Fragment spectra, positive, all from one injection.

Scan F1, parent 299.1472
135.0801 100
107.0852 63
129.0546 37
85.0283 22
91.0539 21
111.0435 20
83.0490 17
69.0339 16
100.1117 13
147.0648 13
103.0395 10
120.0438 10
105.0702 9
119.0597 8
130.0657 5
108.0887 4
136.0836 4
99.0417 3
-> Ion C15H23O6+, likely [M+H]+ of C15H22O6; structure open. Confidence 0.95. Observed at 5.3 min.
Annotated peaks: 147.0648 C6H11O4+; 135.0801 C9H11O+; 129.0546 C6H9O3+; 111.0435 C6H7O2+; 107.0852 C8H11+; 105.0702 C8H9+; 103.0395 C4H7O3+; 91.0539 C7H7+; 85.0283 C4H5O2+; 83.0490 C5H7O+; 69.0339 C4H5O+
Possible structures for C15H22O6 [M+H]+ (probability): Cc1ccc(C2OCC(O)C(C(O)C(O)CO)O2)cc1C, p=17%; Cc1ccc(C2OC(CO)C(O)C(C(O)CO)O2)cc1C, p=8%; Cc1ccc(C2OCC(O)C(C(O)C(O)CO)O2)c(C)c1, p=6%; other, p=69%

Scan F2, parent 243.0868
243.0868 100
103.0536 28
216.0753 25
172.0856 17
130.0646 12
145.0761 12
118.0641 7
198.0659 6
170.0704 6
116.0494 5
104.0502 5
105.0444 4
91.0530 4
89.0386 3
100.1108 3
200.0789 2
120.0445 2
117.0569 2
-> lumichrome, C12H10N4O2, [M+H]+, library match (level 2). SMILES Cc1cc2nc3nc(O)nc(O)c3nc2cc1C A positional isomer or stereoisomer could give the same spectrum. Belongs to Organoheterocyclic compounds / Pteridines and derivatives. Observed at 5.3 min.
Annotated peaks: 243.0868 precursor; 216.0753 C11H10N3O2+; 198.0659 C11H8N3O+; 172.0856 C10H10N3+; 170.0704 C10H8N3+; 145.0761 C9H9N2+; 130.0646 C9H8N+; 118.0641 C8H8N+; 116.0494 C8H6N+; 104.0502 C7H6N+; 103.0536 C8H7+; 91.0530 C7H7+

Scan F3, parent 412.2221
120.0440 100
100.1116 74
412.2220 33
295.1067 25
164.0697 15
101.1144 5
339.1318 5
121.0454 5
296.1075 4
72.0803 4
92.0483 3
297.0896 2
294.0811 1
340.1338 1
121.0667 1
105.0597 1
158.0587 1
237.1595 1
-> Ion C23H30N3O4+, likely [M+H]+ of C23H29N3O4; structure open. Class: Benzene and substituted derivatives. Confidence 0.98. Observed at 5.4 min.
Annotated peaks: 412.2220 precursor; 339.1318 C19H19N2O4+; 295.1067 C17H15N2O3+; 164.0697 C9H10NO2+; 100.1116 C6H14N+
Possible structures for C23H29N3O4 [M+H]+ (probability): CCN(CC)CCOC(=O)c1ccc(NC(=O)Cc2ccc(NC(C)=O)cc2)cc1, p=10%; other, p=90%

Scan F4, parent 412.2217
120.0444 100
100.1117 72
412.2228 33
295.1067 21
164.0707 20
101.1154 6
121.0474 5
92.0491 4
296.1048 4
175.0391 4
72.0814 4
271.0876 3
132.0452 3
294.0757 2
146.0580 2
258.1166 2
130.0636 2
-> Ion C23H30N3O4+, likely [M+H]+ of C23H29N3O4; structure open. Class: Benzene and substituted derivatives. Confidence 0.98. Observed at 5.4 min.
Annotated peaks: 412.2228 precursor; 295.1067 C17H15N2O3+; 164.0707 C9H10NO2+; 100.1117 C6H14N+; 92.0491 C6H6N+
Possible structures for C23H29N3O4 [M+H]+ (probability): CCN(CC)CCOC(=O)c1ccc(NC(=O)Cc2ccc(NC(C)=O)cc2)cc1, p=10%; other, p=90%

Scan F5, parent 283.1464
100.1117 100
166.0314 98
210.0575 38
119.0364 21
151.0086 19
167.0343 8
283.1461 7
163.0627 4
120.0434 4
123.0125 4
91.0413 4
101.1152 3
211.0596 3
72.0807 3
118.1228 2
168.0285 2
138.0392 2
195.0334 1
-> Ion C14H23N2O2S+, likely [M+H]+ of C14H22N2O2S; structure open. Class: Benzene and substituted derivatives. Confidence 1.00. Observed at 5.4 min.
Annotated peaks: 283.1461 precursor; 210.0575 C10H12NO2S+; 166.0314 C8H8NOS+; 100.1117 C6H14N+
Possible structures for C14H22N2O2S [M+H]+ (probability): CCN(CC)CCOC(=O)c1ccc(NSC)cc1 (in silico), p=21%; 2-(diethylamino)ethyl 4-amino-3-methylsulfanylbenzoate, CCN(CC)CCOC(=O)c1ccc(N)c(SC)c1, p=4%; other, p=75%

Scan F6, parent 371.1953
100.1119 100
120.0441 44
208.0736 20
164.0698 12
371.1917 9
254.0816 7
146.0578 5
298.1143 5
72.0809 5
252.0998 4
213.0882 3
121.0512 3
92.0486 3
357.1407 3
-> Ion C21H27N2O4+, likely [M+H]+ of C21H26N2O4; structure open. Class: Benzene and substituted derivatives. Confidence 0.96. Observed at 5.4 min.
Annotated peaks: 371.1917 precursor; 208.0736 C14H10NO+; 164.0698 C9H10NO2+; 100.1119 C6H14N+; 72.0809 C4H10N+
Possible structures for C21H26N2O4 [M+H]+ (probability): CCN(CC)CCOC(=O)c1ccc(NC(=O)C(O)c2ccccc2)cc1 (in silico), p=18%; other, p=82%

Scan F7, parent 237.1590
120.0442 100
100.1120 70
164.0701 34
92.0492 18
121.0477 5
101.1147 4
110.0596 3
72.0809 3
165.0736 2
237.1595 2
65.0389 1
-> Procaine, C13H20N2O2, [M+H]+, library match (level 2). SMILES CCN(CC)CCOC(=O)c1ccc(N)cc1 A positional isomer or stereoisomer could give the same spectrum. Class: Benzenoids / Benzene and substituted derivatives. Observed at 5.4 min.
Annotated peaks: 237.1595 precursor; 164.0701 C9H10NO2+ from *CCOC(=O)c1ccc(N)cc1; 100.1120 C6H14N+; 92.0492 C6H6N+; 72.0809 C4H10N+ from *N(CC)CC

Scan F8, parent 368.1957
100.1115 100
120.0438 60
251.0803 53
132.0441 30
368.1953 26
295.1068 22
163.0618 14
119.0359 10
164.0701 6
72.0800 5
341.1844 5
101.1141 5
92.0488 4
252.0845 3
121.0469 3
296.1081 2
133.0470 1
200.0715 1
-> Ion formula C21H26N3O3+; adduct and structure open. Class: Benzene and substituted derivatives. Confidence 0.96. Observed at 5.4 min.
Annotated peaks: 368.1953 precursor; 341.1844 C20H25N2O3+; 295.1068 C17H15N2O3+; 251.0803 C15H11N2O2+; 164.0701 C9H10NO2+; 132.0441 C8H6NO+; 100.1115 C6H14N+; 72.0800 C4H10N+

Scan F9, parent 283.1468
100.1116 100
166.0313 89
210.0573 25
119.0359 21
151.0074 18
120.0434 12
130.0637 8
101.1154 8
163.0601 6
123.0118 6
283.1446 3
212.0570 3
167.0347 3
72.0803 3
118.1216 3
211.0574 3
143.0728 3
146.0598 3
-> Ion C14H23N2O2S+, likely [M+H]+ of C14H22N2O2S; structure open. Class: Benzene and substituted derivatives. Confidence 1.00. Observed at 5.4 min.
Annotated peaks: 283.1446 precursor; 210.0573 C10H12NO2S+; 166.0313 C8H8NOS+; 130.0637 C9H8N+; 100.1116 C6H14N+
Possible structures for C14H22N2O2S [M+H]+ (probability): CCN(CC)CCOC(=O)c1ccc(NSC)cc1 (in silico), p=21%; 2-(diethylamino)ethyl 4-amino-3-methylsulfanylbenzoate, CCN(CC)CCOC(=O)c1ccc(N)c(SC)c1, p=4%; other, p=75%

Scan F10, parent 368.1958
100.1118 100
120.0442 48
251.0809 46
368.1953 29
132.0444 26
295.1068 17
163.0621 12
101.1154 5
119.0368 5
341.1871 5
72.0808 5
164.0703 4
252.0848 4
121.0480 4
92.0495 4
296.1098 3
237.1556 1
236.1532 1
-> Ion formula C21H26N3O3+; adduct and structure open. Class: Benzene and substituted derivatives. Confidence 0.96. Observed at 5.4 min.
Annotated peaks: 368.1953 precursor; 295.1068 C17H15N2O3+; 251.0809 C15H11N2O2+; 164.0703 C9H10NO2+; 132.0444 C8H6NO+; 100.1118 C6H14N+; 72.0808 C4H10N+

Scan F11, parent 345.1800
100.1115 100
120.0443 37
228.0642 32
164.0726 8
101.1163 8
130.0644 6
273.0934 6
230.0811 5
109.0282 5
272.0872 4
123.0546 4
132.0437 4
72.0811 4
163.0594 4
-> Ion C19H25N2O4+, likely [M+H]+ of C19H24N2O4; structure open. Class: Benzene and substituted derivatives. Confidence 0.97. Observed at 5.5 min.
Annotated peaks: 230.0811 C13H12NO3+; 228.0642 C13H10NO3+; 132.0437 C8H6NO+; 130.0644 C9H8N+; 123.0546 C6H7N2O+; 109.0282 C6H5O2+; 100.1115 C6H14N+; 72.0811 C4H10N+
Possible structures for C19H24N2O4 [M+H]+ (probability): CCN(CC)CCOC(=O)c1ccc(NCc2ccc(C=O)o2)cc1 (in silico), p=13%; CCN(CC)CCOC(=O)c1ccc(NC(=O)c2ccc(C)o2)cc1, p=11%; other, p=76%

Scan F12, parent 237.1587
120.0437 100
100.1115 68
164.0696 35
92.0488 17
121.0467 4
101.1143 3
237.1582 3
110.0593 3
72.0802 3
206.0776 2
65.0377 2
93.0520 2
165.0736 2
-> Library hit: Procaine; C13H20N2O2; [M+H]+; CCN(CC)CCOC(=O)c1ccc(N)cc1. Belongs to Benzenoids > Benzene and substituted derivatives. Observed at 5.5 min.
Annotated peaks: 237.1582 precursor; 164.0696 C9H10NO2+ from *CCOC(=O)c1ccc(N)cc1; 100.1115 C6H14N+; 92.0488 C6H6N+; 72.0802 C4H10N+ from *N(CC)CC

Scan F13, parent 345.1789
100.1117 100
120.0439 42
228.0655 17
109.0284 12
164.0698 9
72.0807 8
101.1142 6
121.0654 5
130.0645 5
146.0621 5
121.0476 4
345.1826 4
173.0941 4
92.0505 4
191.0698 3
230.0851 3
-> Ion C19H25N2O4+, likely [M+H]+ of C19H24N2O4; structure open. Class: Benzene and substituted derivatives. Confidence 0.95. Observed at 5.5 min.
Annotated peaks: 345.1826 precursor; 228.0655 C13H10NO3+; 164.0698 C9H10NO2+; 130.0645 C9H8N+; 109.0284 C6H5O2+; 100.1117 C6H14N+; 72.0807 C4H10N+
Possible structures for C19H24N2O4 [M+H]+ (probability): CCN(CC)CCOC(=O)c1ccc(NCc2ccc(C=O)o2)cc1 (in silico), p=13%; CCN(CC)CCOC(=O)c1ccc(NC(=O)c2ccc(C)o2)cc1, p=11%; other, p=76%

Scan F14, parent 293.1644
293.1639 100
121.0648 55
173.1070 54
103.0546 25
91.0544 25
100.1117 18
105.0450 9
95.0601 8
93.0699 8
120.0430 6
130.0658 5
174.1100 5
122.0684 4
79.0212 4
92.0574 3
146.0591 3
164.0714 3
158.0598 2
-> Ion formula C19H21N2O+; adduct and structure open. Confidence 1.00. Observed at 5.5 min.
Annotated peaks: 293.1639 precursor; 173.1070 C11H13N2+; 146.0591 C9H8NO+; 121.0648 C8H9O+; 105.0450 C6H5N2+; 103.0546 C8H7+; 100.1117 C6H14N+; 95.0601 C5H7N2+; 93.0699 C7H9+; 91.0544 C7H7+

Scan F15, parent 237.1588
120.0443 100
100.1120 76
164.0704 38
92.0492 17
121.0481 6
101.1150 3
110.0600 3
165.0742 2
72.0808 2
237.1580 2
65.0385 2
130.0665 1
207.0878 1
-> [M+H]+, C13H20N2O2, CCN(CC)CCOC(=O)c1ccc(N)cc1, Procaine [level 2]. (Benzene and substituted derivatives). Observed at 5.5 min.
Annotated peaks: 237.1580 precursor; 164.0704 C9H10NO2+ from *CCOC(=O)c1ccc(N)cc1; 100.1120 C6H14N+; 92.0492 C6H6N+; 72.0808 C4H10N+ from *N(CC)CC

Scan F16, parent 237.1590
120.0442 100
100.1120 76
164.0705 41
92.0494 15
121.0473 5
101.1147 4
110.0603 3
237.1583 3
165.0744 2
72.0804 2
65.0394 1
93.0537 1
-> [M+H]+, C13H20N2O2, Nc1ccc(C(=O)OCCN(CC)CC)cc1, Procaine [level 2]. Compound class: Benzene and substituted derivatives. Observed at 5.5 min.
Annotated peaks: 237.1583 precursor; 164.0705 C9H10NO2+ from *CCOC(=O)c1ccc(N)cc1; 100.1120 C6H14N+; 92.0494 C6H6N+; 72.0804 C4H10N+ from *N(CC)CC

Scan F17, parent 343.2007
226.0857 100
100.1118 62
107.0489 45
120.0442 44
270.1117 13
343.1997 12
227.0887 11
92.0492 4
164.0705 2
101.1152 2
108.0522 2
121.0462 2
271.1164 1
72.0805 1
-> Ion C20H27N2O3+, likely [M+H]+ of C20H26N2O3; structure open. Class: Benzene and substituted derivatives. Confidence 1.00. Observed at 5.5 min.
Annotated peaks: 343.1997 precursor; 270.1117 C16H16NO3+; 226.0857 C14H12NO2+; 107.0489 C7H7O+; 100.1118 C6H14N+

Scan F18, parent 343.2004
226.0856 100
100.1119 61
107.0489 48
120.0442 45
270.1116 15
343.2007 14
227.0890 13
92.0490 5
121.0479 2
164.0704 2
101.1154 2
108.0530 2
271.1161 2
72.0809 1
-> Ion C20H27N2O3+, likely [M+H]+ of C20H26N2O3; structure open. Class: Benzene and substituted derivatives. Confidence 1.00. Observed at 5.5 min.
Annotated peaks: 343.2007 precursor; 270.1116 C16H16NO3+; 226.0856 C14H12NO2+; 107.0489 C7H7O+; 100.1119 C6H14N+; 92.0490 C6H6N+

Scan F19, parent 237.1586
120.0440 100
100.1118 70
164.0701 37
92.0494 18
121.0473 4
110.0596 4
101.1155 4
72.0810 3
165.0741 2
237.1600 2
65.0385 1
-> Putatively Procaine (C13H20N2O2, [M+H]+): CCN(CC)CCOC(=O)c1ccc(N)cc1. Class: Benzenoids > Benzene and substituted derivatives. Observed at 5.5 min.
Annotated peaks: 237.1600 precursor; 164.0701 C9H10NO2+ from *CCOC(=O)c1ccc(N)cc1; 100.1118 C6H14N+; 92.0494 C6H6N+; 72.0810 C4H10N+ from *N(CC)CC

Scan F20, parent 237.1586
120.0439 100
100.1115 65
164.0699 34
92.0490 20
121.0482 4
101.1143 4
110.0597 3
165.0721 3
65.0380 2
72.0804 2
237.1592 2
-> Neutral formula C13H20N2O2 ([M+H]+); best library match Procaine, SMILES CCN(CC)CCOC(=O)c1ccc(N)cc1. (Benzenoids > Benzene and substituted derivatives). Observed at 5.6 min.
Annotated peaks: 237.1592 precursor; 164.0699 C9H10NO2+ from *CCOC(=O)c1ccc(N)cc1; 100.1115 C6H14N+; 92.0490 C6H6N+; 72.0804 C4H10N+ from *N(CC)CC

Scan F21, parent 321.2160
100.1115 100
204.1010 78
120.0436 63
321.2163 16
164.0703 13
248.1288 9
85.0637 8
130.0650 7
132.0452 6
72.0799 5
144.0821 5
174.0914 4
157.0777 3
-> Ion C18H29N2O3+, likely [M+H]+ of C18H28N2O3; structure open. Class: Benzene and substituted derivatives. Confidence 0.98. Observed at 5.6 min.
Annotated peaks: 321.2163 precursor; 204.1010 C12H14NO2+; 164.0703 C9H10NO2+; 130.0650 C9H8N+; 100.1115 C6H14N+; 85.0637 C5H9O+; 72.0799 C4H10N+
Possible structures for C18H28N2O3 [M+H]+ (probability): CCN(CC)CCOC(=O)c1ccc(NC2CCOCC2)cc1 (in silico), p=18%; other, p=82%

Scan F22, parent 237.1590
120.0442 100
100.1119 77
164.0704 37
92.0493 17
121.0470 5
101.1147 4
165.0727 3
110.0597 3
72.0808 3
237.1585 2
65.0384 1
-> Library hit: Procaine; C13H20N2O2; [M+H]+; c1cc(N)ccc1C(=O)OCCN(CC)CC. No standard was run, so an isomer is possible. (Benzenoids / Benzene and substituted derivatives). Observed at 5.6 min.
Annotated peaks: 237.1585 precursor; 164.0704 C9H10NO2+ from *CCOC(=O)c1ccc(N)cc1; 100.1119 C6H14N+; 92.0493 C6H6N+; 72.0808 C4H10N+ from *N(CC)CC

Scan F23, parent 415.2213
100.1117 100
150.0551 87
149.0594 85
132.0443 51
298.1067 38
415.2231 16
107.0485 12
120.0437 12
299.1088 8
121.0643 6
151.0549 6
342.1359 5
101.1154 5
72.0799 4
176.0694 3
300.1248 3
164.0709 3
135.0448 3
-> Ion C23H31N2O5+, likely [M+H]+ of C23H30N2O5; structure open. Class: Benzene and substituted derivatives. Confidence 0.94. Observed at 5.6 min.
Annotated peaks: 415.2231 precursor; 298.1067 C17H16NO4+; 150.0551 C8H8NO2+; 149.0594 C9H9O2+; 132.0443 C8H6NO+; 121.0643 C8H9O+; 107.0485 C7H7O+; 100.1117 C6H14N+

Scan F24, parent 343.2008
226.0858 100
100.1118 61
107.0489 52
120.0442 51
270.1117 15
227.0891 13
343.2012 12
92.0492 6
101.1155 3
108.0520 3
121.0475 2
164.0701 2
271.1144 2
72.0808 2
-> Ion C20H27N2O3+, likely [M+H]+ of C20H26N2O3; structure open. Class: Benzene and substituted derivatives. Confidence 1.00. Observed at 5.6 min.
Annotated peaks: 343.2012 precursor; 270.1117 C16H16NO3+; 226.0858 C14H12NO2+; 107.0489 C7H7O+; 100.1118 C6H14N+; 92.0492 C6H6N+

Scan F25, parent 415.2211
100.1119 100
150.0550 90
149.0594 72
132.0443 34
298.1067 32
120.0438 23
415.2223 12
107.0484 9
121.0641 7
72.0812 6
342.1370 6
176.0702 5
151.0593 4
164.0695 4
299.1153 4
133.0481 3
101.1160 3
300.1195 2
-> Ion C23H31N2O5+, likely [M+H]+ of C23H30N2O5; structure open. Class: Benzene and substituted derivatives. Confidence 0.94. Observed at 5.6 min.
Annotated peaks: 415.2223 precursor; 298.1067 C17H16NO4+; 176.0702 C10H10NO2+; 164.0695 C9H10NO2+; 150.0550 C8H8NO2+; 149.0594 C9H9O2+; 132.0443 C8H6NO+; 121.0641 C8H9O+; 107.0484 C7H7O+; 100.1119 C6H14N+; 72.0812 C4H10N+

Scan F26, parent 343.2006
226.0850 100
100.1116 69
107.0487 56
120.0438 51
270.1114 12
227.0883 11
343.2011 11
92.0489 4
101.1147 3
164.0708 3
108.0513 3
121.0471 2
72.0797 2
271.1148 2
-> Ion C20H27N2O3+, likely [M+H]+ of C20H26N2O3; structure open. Class: Benzene and substituted derivatives. Confidence 1.00. Observed at 5.6 min.
Annotated peaks: 343.2011 precursor; 270.1114 C16H16NO3+; 226.0850 C14H12NO2+; 107.0487 C7H7O+; 100.1116 C6H14N+; 92.0489 C6H6N+

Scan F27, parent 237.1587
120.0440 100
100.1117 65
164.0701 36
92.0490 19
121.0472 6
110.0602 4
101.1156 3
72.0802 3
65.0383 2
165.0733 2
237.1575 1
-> Procaine, C13H20N2O2, [M+H]+, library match (level 2). SMILES CCN(CC)CCOC(=O)c1ccc(N)cc1 Isomers are not excluded. Compound class: Benzenoids > Benzene and substituted derivatives. Observed at 5.6 min.
Annotated peaks: 237.1575 precursor; 164.0701 C9H10NO2+ from *CCOC(=O)c1ccc(N)cc1; 100.1117 C6H14N+; 92.0490 C6H6N+; 72.0802 C4H10N+ from *N(CC)CC

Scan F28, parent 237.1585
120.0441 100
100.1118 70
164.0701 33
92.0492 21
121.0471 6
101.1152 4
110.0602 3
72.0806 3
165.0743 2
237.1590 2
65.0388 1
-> Level 2: Procaine | C13H20N2O2 | [M+H]+ | CCN(CC)CCOC(=O)c1ccc(N)cc1 No standard was run, so an isomer is possible. Belongs to Benzenoids > Benzene and substituted derivatives. Observed at 5.7 min.
Annotated peaks: 237.1590 precursor; 164.0701 C9H10NO2+ from *CCOC(=O)c1ccc(N)cc1; 100.1118 C6H14N+; 92.0492 C6H6N+; 72.0806 C4H10N+ from *N(CC)CC

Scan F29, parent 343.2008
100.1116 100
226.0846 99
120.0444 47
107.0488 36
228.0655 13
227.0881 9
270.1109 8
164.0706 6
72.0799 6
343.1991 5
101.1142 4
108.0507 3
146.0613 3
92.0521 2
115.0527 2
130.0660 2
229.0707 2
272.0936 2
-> Ion C20H27N2O3+, likely [M+H]+ of C20H26N2O3; structure open. Class: Benzene and substituted derivatives. Confidence 1.00. Observed at 5.7 min.
Annotated peaks: 343.1991 precursor; 270.1109 C16H16NO3+; 228.0655 C13H10NO3+; 226.0846 C14H12NO2+; 164.0706 C9H10NO2+; 107.0488 C7H7O+; 100.1116 C6H14N+; 72.0799 C4H10N+

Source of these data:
Mass spectrometer: ESI-qQTOF Impact II
This injection: run type: medium control; medium: A1 medium
Title: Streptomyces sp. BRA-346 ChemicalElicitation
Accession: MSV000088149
